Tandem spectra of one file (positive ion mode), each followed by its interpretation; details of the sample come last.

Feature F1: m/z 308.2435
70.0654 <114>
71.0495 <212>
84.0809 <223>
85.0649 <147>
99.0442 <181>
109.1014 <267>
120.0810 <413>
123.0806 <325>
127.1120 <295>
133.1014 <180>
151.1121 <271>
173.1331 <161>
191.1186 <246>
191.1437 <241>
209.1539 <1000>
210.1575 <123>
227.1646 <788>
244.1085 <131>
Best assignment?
The ion is C15H34NO5+. Confidence 0.93. RT = 66 s.
Peak assignments: m/z 71.0495 C4H7O+; m/z 85.0649 C5H9O+; m/z 99.0442 C5H7O2+; m/z 109.1014 C8H13+ (loss of C7H21NO5); m/z 123.0806 C8H11O+ (loss of C7H23NO4); m/z 127.1120 C8H15O+ (loss of C7H19NO4); m/z 133.1014 C10H13+ (loss of C5H21NO5); m/z 151.1121 C10H15O+ (loss of C5H19NO4); m/z 191.1437 C13H19O+ (loss of C2H15NO4); m/z 209.1539 C13H21O2+ (loss of C2H13NO3); m/z 227.1646 C13H23O3+ (loss of C2H11NO2)

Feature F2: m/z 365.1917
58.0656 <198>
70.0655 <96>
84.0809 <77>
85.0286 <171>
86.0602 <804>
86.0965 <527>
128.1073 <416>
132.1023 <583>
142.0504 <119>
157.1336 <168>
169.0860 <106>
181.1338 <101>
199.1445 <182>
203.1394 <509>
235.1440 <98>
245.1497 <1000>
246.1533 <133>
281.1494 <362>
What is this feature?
C15H29N2O8+; most likely C15H28N2O8 as [M+H]+. No structure assigned. Confidence 0.93. RT = 68 s.
Peak assignments: m/z 58.0656 C3H8N+; m/z 70.0655 C4H8N+; m/z 84.0809 C5H10N+; m/z 85.0286 C4H5O2+; m/z 86.0602 C4H8NO+; m/z 86.0965 C5H12N+; m/z 128.1073 C7H14NO+; m/z 132.1023 C6H14NO2+; m/z 142.0504 C6H8NO3+; m/z 157.1336 C8H17N2O+; m/z 169.0860 C9H13O3+ (loss of C6H16N2O5); m/z 181.1338 C10H17N2O+ (loss of C5H12O7); m/z 199.1445 C10H19N2O2+ (loss of C5H10O6); m/z 203.1394 C9H19N2O3+ (loss of C6H10O5); m/z 235.1440 C13H19N2O2+ (loss of C2H10O6); m/z 245.1497 C11H21N2O4+ (loss of C4H8O4); m/z 281.1494 C14H21N2O4+ (loss of CH8O4)

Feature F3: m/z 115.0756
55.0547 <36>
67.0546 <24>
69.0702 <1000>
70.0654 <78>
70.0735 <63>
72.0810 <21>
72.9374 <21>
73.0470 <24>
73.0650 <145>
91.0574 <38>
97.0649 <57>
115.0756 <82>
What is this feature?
C6H11O2+; most likely C6H10O2 as [M+H]+. No structure assigned. Confidence 0.99. RT = 72 s.
Possible structures for C6H10O2 [M+H]+ (probability): Caprolactone, O=C1CCCCCO1 (0.31); 5-Hexanolide, CC1CCCC(=O)O1 (0.05); Gamma-Caprolactone, CCC1CCC(=O)O1 (0.04); not listed (0.60)
Peak assignments: m/z 69.0702 C5H9+ (loss of CH2O2); m/z 73.0650 C4H9O+ (loss of C2H2O); m/z 97.0649 C6H9O+ (loss of H2O); m/z 115.0756 precursor

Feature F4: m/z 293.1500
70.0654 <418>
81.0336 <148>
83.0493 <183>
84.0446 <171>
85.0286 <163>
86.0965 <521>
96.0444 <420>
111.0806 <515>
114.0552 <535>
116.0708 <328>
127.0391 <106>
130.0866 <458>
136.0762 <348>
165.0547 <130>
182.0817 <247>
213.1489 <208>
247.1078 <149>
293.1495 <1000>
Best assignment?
C15H21N2O4+; most likely C15H20N2O4 as [M+H]+. No structure assigned. Confidence 0.84. RT = 77 s.
Peak assignments: m/z 70.0654 C4H8N+; m/z 81.0336 C5H5O+; m/z 83.0493 C5H7O+; m/z 84.0446 C4H6NO+; m/z 85.0286 C4H5O2+; m/z 86.0965 C5H12N+; m/z 96.0444 C5H6NO+ (loss of C10H15NO3); m/z 111.0806 C7H11O+ (loss of C8H10N2O3); m/z 114.0552 C5H8NO2+ (loss of C10H13NO2); m/z 116.0708 C5H10NO2+ (loss of C10H11NO2); m/z 127.0391 C6H7O3+ (loss of C9H14N2O); m/z 130.0866 C6H12NO2+ (loss of C9H9NO2); m/z 136.0762 C8H10NO+ (loss of C7H11NO3); m/z 165.0547 C9H9O3+ (loss of C6H12N2O); m/z 182.0817 C9H12NO3+ (loss of C6H9NO); m/z 247.1078 C13H15N2O3+ (loss of C2H6O); m/z 293.1495 precursor

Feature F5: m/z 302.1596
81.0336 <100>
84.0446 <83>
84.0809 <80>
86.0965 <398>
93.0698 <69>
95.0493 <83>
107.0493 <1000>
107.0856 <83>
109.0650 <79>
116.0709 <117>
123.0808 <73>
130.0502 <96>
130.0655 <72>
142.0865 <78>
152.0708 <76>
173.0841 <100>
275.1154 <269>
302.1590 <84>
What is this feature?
Tentative composition C14H24NO6+. Confidence 0.61. RT = 79 s.
Peak assignments: m/z 81.0336 C5H5O+; m/z 84.0446 C4H6NO+; m/z 84.0809 C5H10N+; m/z 86.0965 C5H12N+; m/z 93.0698 C7H9+; m/z 95.0493 C6H7O+; m/z 107.0493 C7H7O+ (loss of C7H17NO5); m/z 107.0856 C8H11+ (loss of C6H13NO6); m/z 109.0650 C7H9O+ (loss of C7H15NO5); m/z 116.0709 C5H10NO2+ (loss of C9H14O4); m/z 123.0808 C8H11O+ (loss of C6H13NO5); m/z 130.0502 C5H8NO3+ (loss of C9H16O3); m/z 130.0655 C9H8N+ (loss of C5H16O6); m/z 142.0865 C7H12NO2+ (loss of C7H12O4); m/z 152.0708 C8H10NO2+ (loss of C6H14O4); m/z 302.1590 precursor

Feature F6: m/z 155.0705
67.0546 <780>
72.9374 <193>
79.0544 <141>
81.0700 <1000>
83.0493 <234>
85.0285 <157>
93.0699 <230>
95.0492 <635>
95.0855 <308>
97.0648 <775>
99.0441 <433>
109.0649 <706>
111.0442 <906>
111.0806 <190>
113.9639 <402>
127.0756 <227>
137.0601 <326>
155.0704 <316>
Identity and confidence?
Level 3: related to the [M+H]+ ion of 2-(hydroxymethyl)benzoic acid, O=C(O)c1ccccc1CO, with +H2 (+2.0157 Da). 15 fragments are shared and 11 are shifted. Ion C8H11O3+, neutral C8H10O3. The link is tentative. RT = 81 s.
Peak assignments: m/z 67.0546 C5H7+ (loss of C3H4O3); m/z 79.0544 C6H7+ (loss of C2H4O3); m/z 81.0700 C6H9+ (loss of C2H2O3); m/z 83.0493 C5H7O+ (loss of C3H4O2); m/z 85.0285 C4H5O2+ (loss of C4H6O); m/z 93.0699 C7H9+ (loss of CH2O3); m/z 95.0492 C6H7O+ (loss of C2H4O2); m/z 97.0648 C6H9O+ (loss of C2H2O2); m/z 99.0441 C5H7O2+ (loss of C3H4O); m/z 109.0649 C7H9O+ (loss of CH2O2); m/z 111.0442 C6H7O2+ (loss of C2H4O); m/z 111.0806 C7H11O+ (loss of CO2); m/z 127.0756 C7H11O2+ (loss of CO); m/z 137.0601 C8H9O2+ (loss of H2O); m/z 155.0704 precursor

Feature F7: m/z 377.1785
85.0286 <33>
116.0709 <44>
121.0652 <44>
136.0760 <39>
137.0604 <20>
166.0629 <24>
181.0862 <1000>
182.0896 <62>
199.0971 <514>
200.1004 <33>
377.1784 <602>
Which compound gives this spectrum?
No confident match or formula. RT = 95 s

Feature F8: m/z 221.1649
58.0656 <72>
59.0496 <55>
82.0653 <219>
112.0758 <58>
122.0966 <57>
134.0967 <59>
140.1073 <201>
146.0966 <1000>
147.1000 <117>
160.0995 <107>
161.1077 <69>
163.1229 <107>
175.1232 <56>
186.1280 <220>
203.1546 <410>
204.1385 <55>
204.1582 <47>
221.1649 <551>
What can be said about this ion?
C13H21N2O+; most likely C13H20N2O as [M+H]+. No structure assigned. Confidence 0.86. RT = 115 s.
Peak assignments: m/z 58.0656 C3H8N+ (loss of C10H13NO); m/z 59.0496 C3H7O+ (loss of C10H14N2); m/z 82.0653 C5H8N+ (loss of C8H13NO); m/z 112.0758 C6H10NO+ (loss of C7H11N); m/z 122.0966 C8H12N+ (loss of C5H9NO); m/z 134.0967 C9H12N+ (loss of C4H9NO); m/z 140.1073 C8H14NO+ (loss of C5H7N); m/z 146.0966 C10H12N+ (loss of C3H9NO); m/z 160.0995 C10H12N2+•; m/z 161.1077 C10H13N2+ (loss of C3H8O); m/z 163.1229 C10H15N2+ (loss of C3H6O); m/z 175.1232 C11H15N2+ (loss of C2H6O); m/z 186.1280 C13H16N+ (loss of H2O + NH3); m/z 203.1546 C13H19N2+ (loss of H2O); m/z 204.1385 C13H18NO+ (loss of NH3); m/z 221.1649 precursor

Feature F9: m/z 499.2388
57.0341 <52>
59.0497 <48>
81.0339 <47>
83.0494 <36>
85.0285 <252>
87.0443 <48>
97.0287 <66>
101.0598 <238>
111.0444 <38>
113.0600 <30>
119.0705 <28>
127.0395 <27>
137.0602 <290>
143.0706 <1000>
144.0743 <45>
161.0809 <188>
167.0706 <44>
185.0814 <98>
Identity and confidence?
The ion is C21H39O13+. Confidence 0.94. RT = 117 s.
Peak assignments: m/z 57.0341 C3H5O+; m/z 59.0497 C3H7O+; m/z 81.0339 C5H5O+; m/z 85.0285 C4H5O2+; m/z 87.0443 C4H7O2+; m/z 97.0287 C5H5O2+; m/z 101.0598 C5H9O2+; m/z 137.0602 C8H9O2+; m/z 143.0706 C7H11O3+; m/z 161.0809 C7H13O4+; m/z 167.0706 C9H11O3+; m/z 185.0814 C9H13O4+

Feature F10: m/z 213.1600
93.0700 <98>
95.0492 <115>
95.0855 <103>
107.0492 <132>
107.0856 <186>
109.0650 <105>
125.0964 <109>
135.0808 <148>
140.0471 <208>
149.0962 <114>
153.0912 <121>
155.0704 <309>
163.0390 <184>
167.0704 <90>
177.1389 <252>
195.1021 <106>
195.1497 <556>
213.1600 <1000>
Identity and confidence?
C11H21N2O2+; most likely C11H20N2O2 as [M+H]+. No structure assigned. Confidence 0.93. RT = 121 s.
Peak assignments: m/z 93.0700 C7H9+ (loss of C4H12N2O2); m/z 95.0492 C6H7O+ (loss of C5H14N2O); m/z 95.0855 C7H11+ (loss of C4H10N2O2); m/z 107.0492 C7H7O+ (loss of C4H14N2O); m/z 107.0856 C8H11+ (loss of C3H10N2O2); m/z 109.0650 C7H9O+ (loss of C4H12N2O); m/z 125.0964 C8H13O+ (loss of C3H8N2O); m/z 135.0808 C9H11O+ (loss of C2H10N2O); m/z 149.0962 C10H13O+ (loss of CH8N2O); m/z 153.0912 C9H13O2+ (loss of C2H8N2); m/z 177.1389 C11H17N2+ (loss of 2 H2O); m/z 195.1497 C11H19N2O+ (loss of H2O); m/z 213.1600 precursor

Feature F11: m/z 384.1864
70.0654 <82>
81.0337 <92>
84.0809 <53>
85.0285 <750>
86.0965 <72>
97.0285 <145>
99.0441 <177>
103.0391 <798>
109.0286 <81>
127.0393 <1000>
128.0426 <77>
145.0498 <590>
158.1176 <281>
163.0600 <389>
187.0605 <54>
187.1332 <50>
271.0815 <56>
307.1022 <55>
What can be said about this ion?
The ion is C15H30NO10+. Confidence 1.00. RT = 127 s.
Peak assignments: m/z 81.0337 C5H5O+; m/z 85.0285 C4H5O2+; m/z 97.0285 C5H5O2+; m/z 99.0441 C5H7O2+; m/z 103.0391 C4H7O3+; m/z 109.0286 C6H5O2+; m/z 127.0393 C6H7O3+; m/z 145.0498 C6H9O4+; m/z 158.1176 C8H16NO2+; m/z 163.0600 C6H11O5+; m/z 187.0605 C8H11O5+ (loss of C7H19NO5); m/z 187.1332 C10H19O3+ (loss of C5H11NO7); m/z 271.0815 C12H15O7+ (loss of C3H15NO3); m/z 307.1022 C12H19O9+ (loss of C3H11NO)

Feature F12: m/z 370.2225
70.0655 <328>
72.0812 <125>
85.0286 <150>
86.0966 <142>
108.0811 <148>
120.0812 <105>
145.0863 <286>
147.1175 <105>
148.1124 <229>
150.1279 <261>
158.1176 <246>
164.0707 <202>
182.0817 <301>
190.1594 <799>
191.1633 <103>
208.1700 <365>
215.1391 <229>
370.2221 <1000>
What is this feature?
The ion is C19H32NO6+. Confidence 0.90. RT = 128 s.
Peak assignments: m/z 70.0655 C4H8N+; m/z 72.0812 C4H10N+; m/z 85.0286 C4H5O2+; m/z 86.0966 C5H12N+; m/z 108.0811 C7H10N+; m/z 120.0812 C8H10N+; m/z 145.0863 C7H13O3+; m/z 147.1175 C11H15+; m/z 148.1124 C10H14N+; m/z 150.1279 C10H16N+; m/z 158.1176 C8H16NO2+; m/z 164.0707 C9H10NO2+; m/z 182.0817 C9H12NO3+ (loss of C10H20O3); m/z 190.1594 C13H20N+ (loss of C6H12O6); m/z 208.1700 C13H22NO+ (loss of C6H10O5); m/z 370.2221 precursor

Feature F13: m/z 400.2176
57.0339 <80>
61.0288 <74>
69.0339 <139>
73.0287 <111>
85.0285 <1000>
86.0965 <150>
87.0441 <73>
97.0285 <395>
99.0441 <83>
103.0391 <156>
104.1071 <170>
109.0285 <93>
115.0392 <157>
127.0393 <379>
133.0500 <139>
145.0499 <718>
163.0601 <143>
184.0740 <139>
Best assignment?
C16H34NO10+; most likely C16H30O10 as [M+NH4]+. No structure assigned. Confidence 0.95. RT = 138 s.
Possible structures for C16H30O10 [M+NH4]+ (probability): CC(C)CCOC1OC(COC2OCC(O)C(O)C2O)C(O)C(O)C1O (0.10); CCCCCOC1OC(COC2OCC(O)C(O)C2O)C(O)C(O)C1O (in silico) (0.08); not listed (0.82)
Peak assignments: m/z 57.0339 C3H5O+; m/z 61.0288 C2H5O2+; m/z 69.0339 C4H5O+; m/z 73.0287 C3H5O2+; m/z 85.0285 C4H5O2+; m/z 87.0441 C4H7O2+; m/z 97.0285 C5H5O2+; m/z 99.0441 C5H7O2+; m/z 103.0391 C4H7O3+; m/z 109.0285 C6H5O2+; m/z 115.0392 C5H7O3+; m/z 127.0393 C6H7O3+; m/z 133.0500 C5H9O4+; m/z 145.0499 C6H9O4+; m/z 163.0601 C6H11O5+; m/z 184.0740 C9H12O4+•

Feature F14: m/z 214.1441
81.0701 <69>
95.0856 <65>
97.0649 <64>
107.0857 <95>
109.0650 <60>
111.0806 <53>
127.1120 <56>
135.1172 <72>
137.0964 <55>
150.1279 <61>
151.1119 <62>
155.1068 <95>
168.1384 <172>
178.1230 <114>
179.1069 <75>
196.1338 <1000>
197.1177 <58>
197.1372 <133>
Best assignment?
C11H20NO3+; most likely C11H19NO3 as [M+H]+. No structure assigned. Confidence 0.83. RT = 146 s.
Peak assignments: m/z 81.0701 C6H9+ (loss of C5H11NO3); m/z 95.0856 C7H11+ (loss of C4H9NO3); m/z 97.0649 C6H9O+ (loss of C5H11NO2); m/z 107.0857 C8H11+ (loss of C3H9NO3); m/z 109.0650 C7H9O+ (loss of C4H11NO2); m/z 111.0806 C7H11O+ (loss of C4H9NO2); m/z 127.1120 C8H15O+ (loss of C3H5NO2); m/z 135.1172 C10H15+ (loss of CH5NO3); m/z 137.0964 C9H13O+ (loss of C2H7NO2); m/z 150.1279 C10H16N+ (loss of CH2O2 + H2O); m/z 151.1119 C10H15O+ (loss of CH5NO2); m/z 155.1068 C9H15O2+ (loss of C2H5NO); m/z 168.1384 C10H18NO+ (loss of CH2O2); m/z 178.1230 C11H16NO+ (loss of 2 H2O); m/z 179.1069 C11H15O2+ (loss of H2O + NH3); m/z 196.1338 C11H18NO2+ (loss of H2O); m/z 197.1177 C11H17O3+ (loss of NH3)

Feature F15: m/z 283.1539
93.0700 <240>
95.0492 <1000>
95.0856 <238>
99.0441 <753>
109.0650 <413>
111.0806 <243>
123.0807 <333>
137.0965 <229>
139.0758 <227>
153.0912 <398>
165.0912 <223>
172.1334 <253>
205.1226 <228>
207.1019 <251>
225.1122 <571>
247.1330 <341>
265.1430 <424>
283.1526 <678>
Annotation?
Not annotated. RT = 159 s

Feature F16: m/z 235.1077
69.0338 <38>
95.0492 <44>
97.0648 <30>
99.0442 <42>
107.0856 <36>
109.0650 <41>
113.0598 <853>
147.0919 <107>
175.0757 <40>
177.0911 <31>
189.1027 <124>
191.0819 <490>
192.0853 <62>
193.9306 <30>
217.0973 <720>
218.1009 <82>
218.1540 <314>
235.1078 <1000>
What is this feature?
The ion is C12H15N2O3+. Confidence 0.99. RT = 165 s.
Possible structures for C12H14N2O3 [M+H]+ (probability): 6-methyl-4-morpholin-4-yl-1H-furo[3,4-c]pyridin-3-one, Cc1cc2c(c(N3CCOCC3)n1)C(=O)OC2 (0.12); 4-(2-hydroxyethyl)-6,7-dimethyl-1H-quinoxaline-2,3-dione, Cc1cc2[nH]c(=O)c(=O)n(CCO)c2cc1C (0.09); not listed (0.79)
Peak assignments: m/z 69.0338 C4H5O+ (loss of C8H10N2O2); m/z 95.0492 C6H7O+ (loss of C6H8N2O2); m/z 99.0442 C5H7O2+ (loss of C7H8N2O); m/z 107.0856 C8H11+ (loss of C4H4N2O3); m/z 109.0650 C7H9O+ (loss of C5H6N2O2); m/z 113.0598 C6H9O2+ (loss of C6H6N2O); m/z 147.0919 C9H11N2+ (loss of C3H4O3); m/z 175.0757 C11H11O2+ (loss of CH4N2O); m/z 189.1027 C11H13N2O+ (loss of CH2O2); m/z 191.0819 C10H11N2O2+ (loss of C2H4O); m/z 217.0973 C12H13N2O2+ (loss of H2O); m/z 235.1078 precursor

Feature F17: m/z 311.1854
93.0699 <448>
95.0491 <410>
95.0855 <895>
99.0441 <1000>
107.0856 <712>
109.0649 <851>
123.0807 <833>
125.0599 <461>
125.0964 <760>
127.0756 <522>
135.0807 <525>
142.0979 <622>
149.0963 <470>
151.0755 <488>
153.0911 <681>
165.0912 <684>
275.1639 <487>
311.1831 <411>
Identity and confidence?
Tentative composition C17H27O5+. Confidence 0.87. RT = 175 s.
Peak assignments: m/z 93.0699 C7H9+; m/z 95.0491 C6H7O+; m/z 95.0855 C7H11+; m/z 99.0441 C5H7O2+; m/z 107.0856 C8H11+; m/z 109.0649 C7H9O+; m/z 123.0807 C8H11O+ (loss of C9H16O4); m/z 125.0599 C7H9O2+ (loss of C10H18O3); m/z 125.0964 C8H13O+ (loss of C9H14O4); m/z 127.0756 C7H11O2+ (loss of C10H16O3); m/z 135.0807 C9H11O+ (loss of C8H16O4); m/z 149.0963 C10H13O+ (loss of C7H14O4); m/z 151.0755 C9H11O2+ (loss of C8H16O3); m/z 153.0911 C9H13O2+ (loss of C8H14O3); m/z 165.0912 C10H13O2+ (loss of C7H14O3); m/z 275.1639 C17H23O3+ (loss of 2 H2O); m/z 311.1831 precursor

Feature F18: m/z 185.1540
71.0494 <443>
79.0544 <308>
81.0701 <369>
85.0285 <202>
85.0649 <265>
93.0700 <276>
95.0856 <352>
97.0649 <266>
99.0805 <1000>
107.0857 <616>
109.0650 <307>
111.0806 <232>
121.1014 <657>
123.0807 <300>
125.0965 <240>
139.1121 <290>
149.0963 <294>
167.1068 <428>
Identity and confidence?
C11H21O2+; most likely C11H20O2 as [M+H]+. No structure assigned. Confidence 0.93. RT = 187 s.
Peak assignments: m/z 71.0494 C4H7O+ (loss of C7H14O); m/z 79.0544 C6H7+ (loss of C5H14O2); m/z 81.0701 C6H9+ (loss of C5H12O2); m/z 85.0285 C4H5O2+ (loss of C7H16); m/z 85.0649 C5H9O+ (loss of C6H12O); m/z 93.0700 C7H9+ (loss of C4H12O2); m/z 95.0856 C7H11+ (loss of C4H10O2); m/z 97.0649 C6H9O+ (loss of C5H12O); m/z 99.0805 C6H11O+ (loss of C5H10O); m/z 107.0857 C8H11+ (loss of C3H10O2); m/z 111.0806 C7H11O+ (loss of C4H10O); m/z 121.1014 C9H13+ (loss of C2H8O2); m/z 123.0807 C8H11O+ (loss of C3H10O); m/z 125.0965 C8H13O+ (loss of C3H8O); m/z 139.1121 C9H15O+ (loss of C2H6O)

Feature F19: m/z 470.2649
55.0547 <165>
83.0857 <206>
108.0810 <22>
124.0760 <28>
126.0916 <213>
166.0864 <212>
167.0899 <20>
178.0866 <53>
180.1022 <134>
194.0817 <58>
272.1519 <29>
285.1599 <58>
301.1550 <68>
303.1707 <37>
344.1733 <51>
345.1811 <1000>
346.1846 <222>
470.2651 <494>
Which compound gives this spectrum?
The ion is C26H36N3O5+. Possibly formed in the source. Confidence 0.94. RT = 197 s.
Peak assignments: m/z 55.0547 C4H7+; m/z 83.0857 C6H11+; m/z 126.0916 C7H12NO+; m/z 166.0864 C9H12NO2+; m/z 178.0866 C10H12NO2+; m/z 180.1022 C10H14NO2+; m/z 194.0817 C10H12NO3+; m/z 285.1599 C17H21N2O2+ (loss of C9H15NO3); m/z 301.1550 C17H21N2O3+ (loss of C9H15NO2); m/z 345.1811 C19H25N2O4+ (loss of C7H11NO); m/z 470.2651 precursor

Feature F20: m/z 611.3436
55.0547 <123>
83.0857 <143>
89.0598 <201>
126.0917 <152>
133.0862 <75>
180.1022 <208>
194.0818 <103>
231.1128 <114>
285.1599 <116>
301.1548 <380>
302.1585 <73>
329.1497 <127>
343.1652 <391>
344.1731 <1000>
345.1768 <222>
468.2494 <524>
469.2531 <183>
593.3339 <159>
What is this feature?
C33H47N4O7+; most likely C33H46N4O7 as [M+H]+. No structure assigned. Confidence 0.96. RT = 197 s.
Peak assignments: m/z 55.0547 C4H7+; m/z 83.0857 C6H11+; m/z 126.0917 C7H12NO+; m/z 180.1022 C10H14NO2+; m/z 194.0818 C10H12NO3+; m/z 231.1128 C13H15N2O2+; m/z 285.1599 C17H21N2O2+; m/z 301.1548 C17H21N2O3+; m/z 329.1497 C18H21N2O4+; m/z 343.1652 C19H23N2O4+; m/z 344.1731 C19H24N2O4+•; m/z 468.2494 C26H34N3O5+ (loss of C7H13NO2); m/z 593.3339 C33H45N4O6+ (loss of H2O)

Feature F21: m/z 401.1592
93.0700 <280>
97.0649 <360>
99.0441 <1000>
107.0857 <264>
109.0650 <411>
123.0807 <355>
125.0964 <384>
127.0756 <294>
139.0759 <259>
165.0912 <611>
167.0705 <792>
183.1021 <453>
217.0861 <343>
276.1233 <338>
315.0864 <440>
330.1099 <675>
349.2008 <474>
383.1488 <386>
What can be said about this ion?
Tentative composition C22H25O7+. Confidence 0.57. RT = 207 s.
Peak assignments: m/z 93.0700 C7H9+; m/z 97.0649 C6H9O+; m/z 99.0441 C5H7O2+; m/z 107.0857 C8H11+; m/z 109.0650 C7H9O+; m/z 123.0807 C8H11O+; m/z 125.0964 C8H13O+; m/z 127.0756 C7H11O2+; m/z 139.0759 C8H11O2+; m/z 165.0912 C10H13O2+; m/z 167.0705 C9H11O3+; m/z 183.1021 C10H15O3+; m/z 217.0861 C13H13O3+ (loss of C9H12O4); m/z 315.0864 C17H15O6+ (loss of C5H10O); m/z 330.1099 C18H18O6+•; m/z 383.1488 C22H23O6+ (loss of H2O)

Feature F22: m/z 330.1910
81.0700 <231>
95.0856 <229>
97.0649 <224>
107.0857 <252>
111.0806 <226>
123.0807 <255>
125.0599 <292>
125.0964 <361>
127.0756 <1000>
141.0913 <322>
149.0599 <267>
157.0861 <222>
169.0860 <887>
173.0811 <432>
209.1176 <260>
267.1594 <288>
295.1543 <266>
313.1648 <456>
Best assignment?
C16H28NO6+; most likely C16H24O6 as [M+NH4]+. No structure assigned. Confidence 0.90. RT = 209 s.
Peak assignments: m/z 81.0700 C6H9+; m/z 95.0856 C7H11+; m/z 97.0649 C6H9O+; m/z 107.0857 C8H11+; m/z 111.0806 C7H11O+; m/z 123.0807 C8H11O+; m/z 125.0599 C7H9O2+; m/z 125.0964 C8H13O+; m/z 127.0756 C7H11O2+; m/z 141.0913 C8H13O2+ (loss of C8H15NO4); m/z 149.0599 C9H9O2+ (loss of C7H19NO4); m/z 157.0861 C8H13O3+ (loss of C8H15NO3); m/z 169.0860 C9H13O3+ (loss of C7H15NO3); m/z 173.0811 C8H13O4+ (loss of C8H15NO2); m/z 209.1176 C12H17O3+ (loss of C4H11NO3); m/z 267.1594 C15H23O4+ (loss of CH5NO2); m/z 295.1543 C16H23O5+ (loss of H2O + NH3); m/z 313.1648 C16H25O6+ (loss of NH3)

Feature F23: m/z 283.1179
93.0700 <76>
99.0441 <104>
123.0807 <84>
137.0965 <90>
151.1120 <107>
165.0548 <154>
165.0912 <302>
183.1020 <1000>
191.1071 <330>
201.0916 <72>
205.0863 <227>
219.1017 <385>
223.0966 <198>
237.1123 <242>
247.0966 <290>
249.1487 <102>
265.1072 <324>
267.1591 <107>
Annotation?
C14H19O6+; most likely C14H18O6 as [M+H]+. No structure assigned. Confidence 0.96. RT = 214 s.
Possible structures for C14H18O6 [M+H]+ (probability): CC1CCC2C(=O)C(=O)OC3OC4(C)CCC1C32OO4 (0.38); CC1C(=O)OC2OC3(C)CCC4CC(=O)CC1C42OO3 (0.03); not listed (0.59)
Peak assignments: m/z 93.0700 C7H9+ (loss of C7H10O6); m/z 99.0441 C5H7O2+ (loss of C9H12O4); m/z 123.0807 C8H11O+ (loss of C6H8O5); m/z 137.0965 C9H13O+ (loss of C5H6O5); m/z 151.1120 C10H15O+ (loss of C4H4O5); m/z 165.0548 C9H9O3+ (loss of C5H10O3); m/z 165.0912 C10H13O2+ (loss of C4H6O4); m/z 183.1020 C10H15O3+ (loss of C4H4O3); m/z 191.1071 C12H15O2+ (loss of C2H4O4); m/z 201.0916 C13H13O2+ (loss of CH6O4); m/z 205.0863 C12H13O3+ (loss of C2H6O3); m/z 219.1017 C13H15O3+ (loss of CH2O2 + H2O); m/z 223.0966 C12H15O4+ (loss of C2H4O2); m/z 237.1123 C13H17O4+ (loss of CH2O2); m/z 247.0966 C14H15O4+ (loss of 2 H2O); m/z 265.1072 C14H17O5+ (loss of H2O)

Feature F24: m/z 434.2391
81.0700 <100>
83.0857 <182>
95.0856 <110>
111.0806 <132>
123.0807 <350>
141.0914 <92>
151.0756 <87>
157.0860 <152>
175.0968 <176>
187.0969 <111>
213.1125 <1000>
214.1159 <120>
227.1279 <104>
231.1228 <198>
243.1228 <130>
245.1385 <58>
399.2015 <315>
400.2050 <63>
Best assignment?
C20H36NO9+; most likely C20H32O9 as [M+NH4]+. No structure assigned. Confidence 0.99. RT = 218 s.
Peak assignments: m/z 81.0700 C6H9+; m/z 83.0857 C6H11+; m/z 95.0856 C7H11+; m/z 111.0806 C7H11O+; m/z 123.0807 C8H11O+; m/z 141.0914 C8H13O2+; m/z 151.0756 C9H11O2+; m/z 157.0860 C8H13O3+; m/z 175.0968 C8H15O4+; m/z 187.0969 C9H15O4+; m/z 213.1125 C11H17O4+; m/z 227.1279 C12H19O4+; m/z 231.1228 C11H19O5+; m/z 243.1228 C12H19O5+ (loss of C8H17NO4); m/z 245.1385 C12H21O5+ (loss of C8H15NO4); m/z 399.2015 C20H31O8+ (loss of H2O + NH3)

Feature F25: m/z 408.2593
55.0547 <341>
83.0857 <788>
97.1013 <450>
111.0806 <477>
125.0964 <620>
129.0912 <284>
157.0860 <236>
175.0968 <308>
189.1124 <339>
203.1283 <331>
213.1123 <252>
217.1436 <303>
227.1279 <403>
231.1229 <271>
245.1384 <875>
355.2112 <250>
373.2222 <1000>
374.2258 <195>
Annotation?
C19H38NO8+; most likely C19H34O8 as [M+NH4]+. No structure assigned. Confidence 0.99. RT = 221 s.
Peak assignments: m/z 55.0547 C4H7+; m/z 83.0857 C6H11+; m/z 97.1013 C7H13+; m/z 111.0806 C7H11O+; m/z 125.0964 C8H13O+; m/z 129.0912 C7H13O2+; m/z 157.0860 C8H13O3+; m/z 175.0968 C8H15O4+; m/z 189.1124 C9H17O4+; m/z 203.1283 C10H19O4+; m/z 213.1123 C11H17O4+ (loss of C8H21NO4); m/z 217.1436 C11H21O4+ (loss of C8H17NO4); m/z 231.1229 C11H19O5+ (loss of C8H19NO3); m/z 245.1384 C12H21O5+ (loss of C7H17NO3); m/z 355.2112 C19H31O6+ (loss of 2 H2O + NH3); m/z 373.2222 C19H33O7+ (loss of H2O + NH3)

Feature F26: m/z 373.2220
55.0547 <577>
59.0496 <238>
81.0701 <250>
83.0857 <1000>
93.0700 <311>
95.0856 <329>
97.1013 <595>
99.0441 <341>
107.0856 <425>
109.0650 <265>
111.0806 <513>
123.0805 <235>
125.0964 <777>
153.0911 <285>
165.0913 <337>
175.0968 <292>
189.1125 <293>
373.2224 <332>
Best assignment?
Tentative composition C19H33O7+. Confidence 0.88. Co-elutes with F25, which gives this ion as a fragment: possibly formed in the source. RT = 221 s.
Peak assignments: m/z 55.0547 C4H7+; m/z 59.0496 C3H7O+; m/z 81.0701 C6H9+; m/z 83.0857 C6H11+; m/z 93.0700 C7H9+; m/z 95.0856 C7H11+; m/z 97.1013 C7H13+; m/z 99.0441 C5H7O2+; m/z 107.0856 C8H11+; m/z 109.0650 C7H9O+; m/z 111.0806 C7H11O+; m/z 123.0805 C8H11O+; m/z 125.0964 C8H13O+; m/z 153.0911 C9H13O2+; m/z 165.0913 C10H13O2+; m/z 175.0968 C8H15O4+ (loss of C11H18O3); m/z 189.1125 C9H17O4+ (loss of C10H16O3); m/z 373.2224 precursor

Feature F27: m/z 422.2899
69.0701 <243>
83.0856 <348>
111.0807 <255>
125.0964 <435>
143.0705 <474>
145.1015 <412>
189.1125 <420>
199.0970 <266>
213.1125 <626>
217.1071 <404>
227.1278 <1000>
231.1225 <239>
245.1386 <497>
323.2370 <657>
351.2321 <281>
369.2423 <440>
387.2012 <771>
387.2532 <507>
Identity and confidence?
The ion is C24H40NO5+. Confidence 0.96. RT = 224 s.
Peak assignments: m/z 69.0701 C5H9+; m/z 83.0856 C6H11+; m/z 111.0807 C7H11O+; m/z 125.0964 C8H13O+; m/z 143.0705 C7H11O3+; m/z 145.1015 C11H13+; m/z 189.1125 C9H17O4+; m/z 199.0970 C10H15O4+; m/z 213.1125 C11H17O4+; m/z 217.1071 C10H17O5+; m/z 227.1278 C12H19O4+ (loss of C12H21NO); m/z 231.1225 C11H19O5+ (loss of C13H21N); m/z 245.1386 C12H21O5+ (loss of C12H19N); m/z 323.2370 C23H31O+ (loss of CH9NO4); m/z 351.2321 C24H31O2+ (loss of H9NO3); m/z 369.2423 C24H33O3+ (loss of 2 H2O + NH3); m/z 387.2532 C24H35O4+ (loss of H2O + NH3)

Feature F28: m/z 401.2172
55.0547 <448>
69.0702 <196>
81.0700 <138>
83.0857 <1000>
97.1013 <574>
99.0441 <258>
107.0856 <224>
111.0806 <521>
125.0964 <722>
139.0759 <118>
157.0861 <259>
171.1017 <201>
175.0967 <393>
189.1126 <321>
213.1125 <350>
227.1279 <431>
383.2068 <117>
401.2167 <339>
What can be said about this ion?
Tentative composition C20H33O8+. Confidence 0.70. RT = 231 s.
Peak assignments: m/z 55.0547 C4H7+; m/z 69.0702 C5H9+; m/z 81.0700 C6H9+; m/z 83.0857 C6H11+; m/z 97.1013 C7H13+; m/z 99.0441 C5H7O2+; m/z 107.0856 C8H11+; m/z 111.0806 C7H11O+; m/z 125.0964 C8H13O+; m/z 139.0759 C8H11O2+; m/z 157.0861 C8H13O3+; m/z 171.1017 C9H15O3+; m/z 175.0967 C8H15O4+; m/z 189.1126 C9H17O4+; m/z 213.1125 C11H17O4+ (loss of C9H16O4); m/z 227.1279 C12H19O4+ (loss of C8H14O4); m/z 383.2068 C20H31O7+ (loss of H2O); m/z 401.2167 precursor

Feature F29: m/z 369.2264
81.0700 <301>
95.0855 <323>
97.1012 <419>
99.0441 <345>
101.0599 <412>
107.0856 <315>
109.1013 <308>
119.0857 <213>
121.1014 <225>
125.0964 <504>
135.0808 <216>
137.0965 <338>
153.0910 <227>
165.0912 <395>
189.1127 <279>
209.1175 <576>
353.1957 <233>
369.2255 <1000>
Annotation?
The ion is C20H33O6+. This ion alone may not settle the call. Confidence 0.96. RT = 233 s.
Peak assignments: m/z 81.0700 C6H9+; m/z 95.0855 C7H11+; m/z 97.1012 C7H13+; m/z 99.0441 C5H7O2+; m/z 101.0599 C5H9O2+; m/z 107.0856 C8H11+; m/z 109.1013 C8H13+; m/z 119.0857 C9H11+; m/z 121.1014 C9H13+; m/z 125.0964 C8H13O+; m/z 135.0808 C9H11O+; m/z 137.0965 C9H13O+; m/z 153.0910 C9H13O2+; m/z 165.0912 C10H13O2+; m/z 189.1127 C9H17O4+ (loss of C11H16O2); m/z 209.1175 C12H17O3+ (loss of C8H16O3); m/z 353.1957 C19H29O6+ (loss of CH4); m/z 369.2255 precursor

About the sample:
Organism: Homo sapiens
Mass spectrometer: Q Exactive
Study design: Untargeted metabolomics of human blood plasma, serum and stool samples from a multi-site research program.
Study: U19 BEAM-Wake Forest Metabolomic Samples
